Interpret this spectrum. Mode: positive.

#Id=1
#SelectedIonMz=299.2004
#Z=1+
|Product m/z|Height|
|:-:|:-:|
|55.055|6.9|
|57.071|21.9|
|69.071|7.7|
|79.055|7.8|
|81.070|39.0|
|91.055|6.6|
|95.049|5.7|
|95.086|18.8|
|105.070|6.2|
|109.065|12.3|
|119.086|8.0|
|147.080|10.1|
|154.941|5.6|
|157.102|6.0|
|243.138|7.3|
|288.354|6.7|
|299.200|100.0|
Ion formula C20H27O2+; adduct and structure open. CE 27.5.
Fragment ions: m/z 299.200 precursor; m/z 243.138 C16H19O2+ (C4H8 lost); m/z 157.102 C12H13+ (C8H14O2 lost); m/z 147.080 C10H11O+ (C10H16O lost); m/z 119.086 C9H11+ (C11H16O2 lost); m/z 109.065 C7H9O+ (C13H18O lost); m/z 105.070 C8H9+ (C12H18O2 lost); m/z 95.086 C7H11+; m/z 95.049 C6H7O+; m/z 91.055 C7H7+; m/z 81.070 C6H9+; m/z 79.055 C6H7+; m/z 69.071 C5H9+; m/z 57.071 C4H9+; m/z 55.055 C4H7+
Chance of each structure for C20H26O2 [M+H]+: 0.15 CC12CCc3occc3C1CCC13CC(C=O)C(CCC12)C3; 0.05 Hedychenone, CC1=CC(=O)C2C(C)(C)CCCC2(C)C1C=Cc1ccoc1; 0.05 Norethindrone, C#CC1(O)CCC2C3CCC4=CC(=O)CCC4C3CCC21C; 0.75 not listed

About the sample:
Study organism: Ginkgo biloba
Instrument: Q Exactive
Project: Reference metabolome of Ginkgo biloba, several tissues, redundant spectra removed
